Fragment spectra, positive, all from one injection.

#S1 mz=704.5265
(702.5599,2)
(702.5020,2)
(701.9762,1)
(701.5178,2)
(648.0679,2)
(565.5519,2)
(564.5620,3)
(563.5435,4)
(563.4760,1)
(556.7093,2)
(392.3111,1)
(335.9507,1)
(328.1461,2)
(306.2506,1)
(185.0784,4)
(184.1380,2)
(184.0745,100) (C5H15NO4P+)
(184.0306,1)
(173.1211,1)
(120.0783,2)
(98.9872,2)
(86.1179,1)
Call: Level 3: PC 30:1 | C38H74NO8P | [M+H]+. Elutes at 689 s.

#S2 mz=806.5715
(806.5640,16) (precursor)
(804.6812,2)
(804.5754,2)
(803.5753,2)
(782.5863,1)
(760.5404,1)
(751.5389,1)
(749.5058,1)
(663.5734,1)
(625.5142,2)
(624.5135,1)
(623.5032,8)
(605.5572,1)
(203.1321,1)
(186.0788,1)
(185.0773,4)
(184.1299,1)
(184.0744,100) (C5H15NO4P+)
(146.9839,3)
(124.9989,2)
(104.1040,2)
(86.0926,2)
Call: Likely formula C46H80NO8P ([M+H]+, ion C46H81NO8P+). Likely class: Glycerophospholipids. Elutes at 724 s.

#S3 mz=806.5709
(806.5722,18) (precursor)
(804.6460,1)
(804.5833,2)
(803.2380,2)
(782.5607,2)
(745.4658,1)
(625.4982,2)
(624.5195,4)
(624.4694,1)
(623.4988,14)
(621.4778,1)
(605.5573,1)
(568.3524,1)
(480.2783,1)
(463.2175,1)
(313.2787,1)
(231.1448,1)
(185.0757,6)
(184.0746,100) (C5H15NO4P+)
(146.9811,2)
(125.0018,4)
(86.0986,2)
Call: Level 3: PC 38:6 | C46H80NO8P | [M+H]+. Elutes at 723 s.

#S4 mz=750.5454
(748.5274,40)
(747.6088,22)
(747.4906,16)
(709.3795,10)
(697.4664,11)
(610.5292,28)
(609.5281,52) (C41H69O3+)
(607.5151,17) (C41H67O3+)
(573.4864,30)
(569.4283,7)
(551.5074,15) (C35H67O4+)
(547.4728,10) (C35H63O4+)
(441.2411,9) (C23H38O6P+)
(386.2816,9)
(385.2780,51)
(364.2655,23)
(279.2684,12) (C19H35O+)
(184.0746,100) (C5H15NO4P+)
(146.9837,38) (C4H4O4P+)
(124.9998,11) (C2H6O4P+)
(121.1017,8) (C9H13+)
(119.0856,11) (C9H11+)
Call: The ion is C43H77NO7P+. Likely class: Glycerophospholipids. Elutes at 692 s.

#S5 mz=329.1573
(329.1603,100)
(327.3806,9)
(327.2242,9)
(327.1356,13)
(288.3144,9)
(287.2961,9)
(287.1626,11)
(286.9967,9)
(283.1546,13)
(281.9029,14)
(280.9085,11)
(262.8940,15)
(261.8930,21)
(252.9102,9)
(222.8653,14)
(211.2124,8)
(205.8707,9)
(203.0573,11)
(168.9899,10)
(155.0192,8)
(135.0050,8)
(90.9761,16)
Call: No annotation. Elutes at 734 s.

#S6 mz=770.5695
(770.5666,30) (precursor)
(768.5589,16)
(768.4994,7)
(767.5527,12)
(709.5198,4) (C41H74O7P+ (C2H7NO lost))
(708.5163,7)
(630.5554,32)
(629.5519,71) (C41H73O4+)
(627.5265,12)
(627.4631,5)
(626.5195,22)
(625.5177,17)
(577.5281,6)
(341.3033,31) (C21H41O3+)
(310.3102,9) (C20H40NO+)
(299.0610,4)
(269.2292,4)
(239.2419,4)
(195.0061,8) (C5H8O6P+)
(184.0754,100)
(95.0838,6)
(86.0961,4)
Call: The ion is C43H81NO8P+. Likely class: Glycerophospholipids. Elutes at 658 s.

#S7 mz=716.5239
(716.5296,34) (precursor)
(578.5175,4) (C36H68NO4+)
(577.5104,15)
(576.5078,44)
(575.5035,100) (C37H67O4+)
(575.4323,6)
(339.2903,3)
(309.3021,2)
(280.2640,6) (C18H34NO+)
(265.2578,5)
(243.1768,2)
(238.2302,3)
(237.2155,3)
(184.0752,37)
(179.1862,3)
(165.0569,2)
(149.1357,4)
(135.1190,3)
(121.1022,4) (C9H13+)
(119.0834,2)
(86.0962,3)
(81.0708,5) (C6H9+)
Call: The ion is C39H75NO8P+. Likely class: Glycerophospholipids. Elutes at 677 s.

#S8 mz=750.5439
(750.5432,96) (precursor)
(748.5259,24)
(747.6107,25)
(747.5098,56)
(746.6140,18)
(697.4796,11)
(610.5292,17)
(609.5231,39)
(573.4794,8)
(551.5074,9) (C35H67O4+)
(390.2764,26) (C20H41NO4P+)
(385.2801,20)
(362.2788,14)
(361.2748,65) (C23H37O3+)
(292.3040,11) (C20H38N+)
(279.2726,9)
(184.0734,100) (C5H15NO4P+)
(164.0089,12)
(146.9827,19)
(123.1158,10)
(121.1025,9) (C9H13+)
(119.0869,13) (C9H11+)
Call: The ion is C43H77NO7P+. Likely class: Glycerophospholipids. Elutes at 709 s.

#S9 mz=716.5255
(716.5188,15) (precursor)
(713.4958,4)
(578.5192,9) (C36H68NO4+)
(577.5226,5) (C37H69O4+)
(576.5069,27)
(575.5040,57) (C37H67O4+)
(575.4052,3)
(432.3342,3)
(307.1193,4)
(287.6977,4)
(281.2628,3)
(250.0307,3)
(240.2344,3)
(239.2493,5)
(184.0759,100)
(157.1226,3)
(135.1179,6) (C10H15+)
(125.0028,4)
(104.1061,3)
(87.0461,15)
(86.0967,6) (C5H12N+)
(76.0736,3)
Call: The ion is C39H75NO8P+. Likely class: Glycerophospholipids. Elutes at 702 s.

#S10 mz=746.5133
(746.5118,72) (precursor)
(744.5871,10)
(743.5393,8)
(704.4660,7) (C38H68NNaO7P+ (C3H6 lost))
(703.4689,21) (C39H69NaO7P+ (C2H5N lost))
(610.5264,5) (C40H68NO3+)
(609.5227,5) (C39H70NaO3+)
(605.4969,8)
(602.5189,23)
(601.5199,15)
(583.5125,6)
(385.2780,6)
(364.2645,4)
(311.2453,6)
(279.2760,5)
(185.0760,10)
(184.0750,100)
(164.0116,12)
(146.0000,8) (C4H5NO3P+)
(120.9676,13) (C2H2O4P+)
(87.0471,5)
(85.0999,5)
Call: The ion is C41H74NNaO7P+. Likely class: Glycerophospholipids. Another ion of the same compound would help confirm this. Elutes at 704 s.

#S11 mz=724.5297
(724.5283,87) (precursor)
(721.5880,7)
(584.5182,8)
(583.5139,29) (C39H67O3+)
(484.2818,10) (C25H43NO6P+)
(365.2638,7)
(364.2628,36)
(362.2790,24)
(361.2769,100) (C23H37O3+)
(330.2800,5) (C22H36NO+)
(292.1042,5)
(279.2693,10) (C19H35O+)
(266.2841,18) (C18H36N+)
(264.2697,6) (C18H34N+)
(203.1806,12) (C15H23+)
(184.0744,24) (C5H15NO4P+)
(157.1013,5) (C12H13+)
(129.0553,7) (C6H9O3+)
(121.1021,9) (C9H13+)
(119.0864,9) (C9H11+)
(95.0854,6) (C7H11+)
(91.0546,6) (C7H7+)
Call: The ion is C41H75NO7P+. Likely class: Glycerophospholipids. Elutes at 700 s.

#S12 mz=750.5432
(750.5435,100) (precursor)
(748.5218,15)
(747.6140,21)
(747.5115,22)
(746.6044,9)
(610.5300,18) (C37H73NO3P+)
(609.5242,30)
(551.5008,12)
(391.2808,7)
(390.2766,27) (C20H41NO4P+)
(387.2923,16) (C25H39O3+)
(385.2769,8)
(364.2614,13) (C18H39NO4P+)
(362.2780,13)
(361.2761,50) (C23H37O3+)
(269.2259,8) (C20H29+)
(203.1805,10) (C15H23+)
(185.0783,13)
(184.0743,77) (C5H15NO4P+)
(146.9841,14) (C4H4O4P+)
(133.1030,9) (C10H13+)
(121.1019,8) (C9H13+)
Call: The ion is C43H77NO7P+. Likely class: Glycerophospholipids. Elutes at 711 s.

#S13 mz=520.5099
(520.5109,48) (precursor)
(518.3585,3)
(517.3525,5)
(503.4989,3)
(502.4973,4)
(293.9411,2)
(286.8352,2)
(283.2809,3)
(282.2800,15) (C18H36NO+)
(266.2767,4)
(265.2733,15)
(265.2436,3)
(265.2185,2)
(264.2700,100) (C18H34N+)
(261.2676,2)
(256.2663,2)
(253.2669,4)
(252.2710,11) (C17H34N+)
(199.2152,3)
(152.8222,3)
(150.1047,2)
(121.1051,3)
Call: The ion is C34H66NO2+. Likely class: Sphingolipids. Elutes at 725 s.

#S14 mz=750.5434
(750.5449,100)
(748.5407,12)
(747.6146,20)
(747.5064,31)
(746.6102,19)
(746.5099,9)
(697.4788,9)
(610.5277,16)
(609.5228,42)
(573.4785,8)
(569.4543,8)
(551.5125,8)
(390.2755,28) (C20H41NO4P+)
(387.2919,34) (C25H39O3+)
(364.2599,9) (C18H39NO4P+)
(362.2809,15)
(361.2758,58) (C23H37O3+)
(305.2854,8) (C21H37O+)
(184.0753,95)
(146.9841,18) (C4H4O4P+)
(95.0859,10) (C7H11+)
(81.0708,10) (C6H9+)
Call: The ion is C43H77NO7P+. Likely class: Glycerophospholipids. Elutes at 710 s.

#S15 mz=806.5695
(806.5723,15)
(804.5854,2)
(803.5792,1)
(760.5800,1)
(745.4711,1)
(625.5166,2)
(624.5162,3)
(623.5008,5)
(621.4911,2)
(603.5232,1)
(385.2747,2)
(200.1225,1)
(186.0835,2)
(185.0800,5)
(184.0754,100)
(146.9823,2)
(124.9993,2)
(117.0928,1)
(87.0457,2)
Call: Likely formula C46H80NO8P ([M+H]+, ion C46H81NO8P+). Likely class: Glycerophospholipids. Elutes at 727 s.

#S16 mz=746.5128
(746.5114,49) (precursor)
(744.5842,4)
(743.5449,12)
(742.5480,4)
(704.4857,4)
(703.4641,17) (C39H69NaO7P+ (C2H5N lost))
(609.5237,17) (C39H70NaO3+)
(605.4894,4)
(603.5250,8)
(602.5290,21)
(601.5277,7)
(577.5105,4)
(463.2271,5) (C23H37NaO6P+)
(385.2849,5)
(364.2697,5)
(279.2680,5)
(185.0752,4)
(184.0752,100)
(164.0107,6)
(120.9681,7) (C2H2O4P+)
(95.0874,5) (C7H11+)
(86.1051,4)
Call: The ion is C41H74NNaO7P+. Likely class: Glycerophospholipids. Another ion of the same compound would help confirm this. Elutes at 702 s.

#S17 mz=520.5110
(520.5101,100) (precursor)
(518.5476,3)
(518.3781,2)
(517.3320,5)
(503.4878,2)
(502.4958,8) (C34H64NO+ (H2O lost))
(490.5040,3)
(490.4377,2)
(454.9885,2)
(417.7441,2)
(372.2254,2)
(284.2946,2)
(282.2805,18) (C18H36NO+)
(270.3179,2)
(265.2748,14)
(264.3268,2)
(264.2707,87) (C18H34N+)
(253.2765,3)
(252.2704,7) (C17H34N+)
(236.2314,2)
(235.1411,2)
(229.1482,2)
Call: The ion is C34H66NO2+. Likely class: Sphingolipids. Elutes at 728 s.

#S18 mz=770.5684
(770.5668,38) (precursor)
(768.5494,20)
(767.5373,26)
(766.5334,14)
(631.5645,13)
(630.5511,53) (C40H72NO4+)
(629.5510,97) (C41H73O4+)
(628.5326,8) (C40H70NO4+)
(627.5308,15)
(626.5211,36)
(625.5194,35)
(577.5262,6) (C37H69O4+)
(342.3096,6)
(341.3050,37) (C21H41O3+)
(332.2977,7) (C22H38NO+)
(310.3114,7) (C20H40NO+)
(205.1961,9) (C15H25+)
(195.0038,9)
(184.0744,100) (C5H15NO4P+)
(146.9860,9) (C4H4O4P+)
(124.9988,9) (C2H6O4P+)
(87.0452,8) (C4H7O2+)
Call: The ion is C43H81NO8P+. Likely class: Glycerophospholipids. Elutes at 657 s.

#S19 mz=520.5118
(520.5107,42) (precursor)
(517.3290,5)
(508.4024,1)
(503.4933,2)
(502.4934,5)
(490.4925,2)
(457.2885,1)
(369.3384,1)
(284.3018,1)
(283.2907,1)
(283.2691,2)
(282.2800,19) (C18H36NO+)
(266.2743,6)
(265.2746,16)
(264.2701,100) (C18H34N+)
(264.2292,2)
(253.2685,1)
(252.2669,8)
(233.1146,1)
(187.0604,1)
(180.1702,1)
(96.8807,2)
Call: Tentative composition C34H66NO2+. Another ion of the same compound would help confirm this. Elutes at 726 s.

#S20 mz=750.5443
(750.5443,100) (precursor)
(748.6093,9)
(748.5330,12)
(747.6035,19)
(747.5151,33)
(746.6021,8)
(746.5236,7)
(704.4696,7)
(611.5437,8) (C41H71O3+)
(610.5318,17) (C37H73NO3P+)
(609.5223,46)
(484.2857,14) (C25H43NO6P+)
(390.2783,29)
(387.2918,20) (C25H39O3+)
(364.2633,12)
(362.2818,31) (C19H41NO3P+)
(361.2752,78) (C23H37O3+)
(203.1818,10) (C15H23+)
(184.0750,90)
(164.0108,8) (C4H7NO4P+)
(146.9818,31)
(133.1037,12)
Call: The ion is C43H77NO7P+. Likely class: Glycerophospholipids. Elutes at 712 s.

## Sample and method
Species: Mus musculus
MS platform: Bruker impact HD (Q-TOF)
Preparation in this study: Untargeted LC-MS/MS on a Bruker impact HD Q-TOF of extracts from maternal and fetal tissues, serum, urine, feces and cecal content.
Sample metadata: time: embryonic day 17.5; material: fetal brain
Title: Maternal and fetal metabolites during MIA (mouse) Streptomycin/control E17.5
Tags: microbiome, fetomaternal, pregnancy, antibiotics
